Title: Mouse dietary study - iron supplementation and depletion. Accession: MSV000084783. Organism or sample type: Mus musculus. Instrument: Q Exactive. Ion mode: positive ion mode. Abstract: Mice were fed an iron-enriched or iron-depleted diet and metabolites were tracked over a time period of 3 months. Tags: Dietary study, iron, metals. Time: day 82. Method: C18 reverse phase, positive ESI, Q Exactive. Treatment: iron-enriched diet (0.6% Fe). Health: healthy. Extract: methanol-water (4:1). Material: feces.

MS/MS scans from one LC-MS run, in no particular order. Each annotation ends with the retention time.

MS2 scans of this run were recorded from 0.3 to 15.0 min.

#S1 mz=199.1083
84.082;4 C5H10N+
100.040;5 C4H6NO2+ (loss of C5H9NO)
110.072;3
125.071;3 C6H9N2O+ (loss of C3H6O2)
139.087;7 C7H11N2O+ (loss of C2H4O2)
153.102;35 C8H13N2O+ (loss of CH2O2)
171.113;18 C8H15N2O2+ (loss of CO)
181.098;14 C9H13N2O2+ (loss of H2O)
181.134;4
199.108;100 precursor
Which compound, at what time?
The ion is C9H15N2O3+. Estimated probability 0.99. Observed at 0.7 min.

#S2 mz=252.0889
102.056;20 C4H8NO2+
114.055;8 C5H8NO2+
133.032;53 C5H9O2S+
136.062;56
140.071;12 C7H10NO2+
158.081;34 C7H12NO3+ (loss of C2H6O2S)
188.074;44 C8H14NO2S+ (loss of CH2O2 + H2O)
206.085;100 C8H16NO3S+ (loss of CH2O2)
234.044;8
252.090;60 precursor
Identity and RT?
Ion C9H18NO5S+, likely [M+H]+ of C9H17NO5S; structure open. Estimated probability 0.98. Observed at 0.5 min.
Chance of each structure for C9H17NO5S [M+H]+: CSCCC(NC(C(=O)O)C(C)O)C(=O)O (in silico) (0.15) | CSCCC(NC(CCO)C(=O)O)C(=O)O (in silico) (0.06) | something else (0.79)

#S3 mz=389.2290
82.066;14 C5H8N+
84.082;100 C5H10N+
98.097;23 C6H12N+
116.071;14 C5H10NO2+
128.071;96 C6H10NO2+
130.087;56 C6H12NO2+
142.087;36 C7H12NO2+
203.103;67 C8H15N2O4+
343.223;7 C17H31N2O5+ (loss of CH2O2)
389.229;75 precursor
Annotation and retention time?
Ion C18H33N2O7+, likely [M+H]+ of C18H32N2O7; structure open. Estimated probability 0.95. Observed at 3.2 min.

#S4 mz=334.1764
86.097;43 C5H12N+
130.065;15 C9H8N+
157.077;5 C10H9N2+
158.060;19 C10H8NO+
159.092;10 C10H11N2+
175.087;65 C10H11N2O+
203.082;18 C11H11N2O2+
204.065;6 C11H10NO3+
221.092;100 C11H13N2O3+
334.175;7 precursor
What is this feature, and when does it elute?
Ion C17H24N3O4+, likely [M+H]+ of C17H23N3O4; structure open. Estimated probability 0.97. Observed at 2.6 min.
Chance of each structure for C17H23N3O4 [M+H]+: CC(C)CC(N)C(=O)NC(CC1C(=O)Nc2ccccc21)C(=O)O (in silico) (0.11) | something else (0.89)

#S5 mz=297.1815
84.960;2
97.077;10 C5H9N2+
101.060;3 C5H9O2+
197.129;14 C10H17N2O2+
203.082;7
204.934;2
214.919;2
232.928;8
250.939;5
297.181;100 precursor
Annotation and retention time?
The ion is C15H25N2O4+. This ion alone may not settle the call. Estimated probability 0.92. Observed at 3.1 min.

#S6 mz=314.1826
115.087;10 C5H11N2O+
116.071;54 C5H10NO2+
139.087;7 C7H11N2O+
142.098;8 C6H12N3O+
157.097;9 C7H13N2O2+
182.093;7 C8H12N3O2+
199.120;23 C8H15N4O2+
217.130;18 C8H17N4O3+ (loss of C5H7NO)
255.134;17
314.182;100 precursor
Which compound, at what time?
Ion C13H24N5O4+, likely [M+H]+ of C13H23N5O4; structure open. Estimated probability 0.98. Observed at 1.0 min.
Chance of each structure for C13H23N5O4 [M+H]+: NC(N)=NCCCCC(=O)NCC(=O)N1CCCC1C(=O)O (in silico) (0.20) | something else (0.80)

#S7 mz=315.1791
116.071;33 C5H10NO2+
145.076;17 C9H9N2+
175.119;30 C6H15N4O2+
200.114;19 C7H14N5O2+
213.123;16 C10H17N2O3+
218.125;25 C7H16N5O3+ (loss of C5H7NO)
239.103;25
272.172;98 C11H22N5O3+ (loss of HNCO)
298.151;51 C12H20N5O4+ (loss of NH3)
315.178;100 precursor
Which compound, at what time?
Ion C12H23N6O4+, likely [M+H]+ of C12H22N6O4; structure open. Likely class: Polypeptides. Estimated probability 0.99. Observed at 0.7 min.

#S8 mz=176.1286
76.076;12 C3H10NO+
88.040;7 C3H6NO2+ (loss of C5H12O)
101.060;23 C5H9O2+ (loss of C3H9NO)
112.076;14 C6H10NO+ (loss of C2H8O2)
113.071;5
134.045;6
140.107;18 C8H14NO+ (loss of 2 H2O)
158.118;5 C8H16NO2+ (loss of H2O)
159.077;7
176.128;100 precursor
Annotation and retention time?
Ion C8H18NO3+, likely [M+H]+ of C8H17NO3; structure open. Estimated probability 0.94. Observed at 0.5 min.
Chance of each structure for C8H17NO3 [M+H]+: 5-(3-hydroxypropylamino)pentanoic acid, O=C(O)CCCCNCCCO (0.15) | something else (0.85)
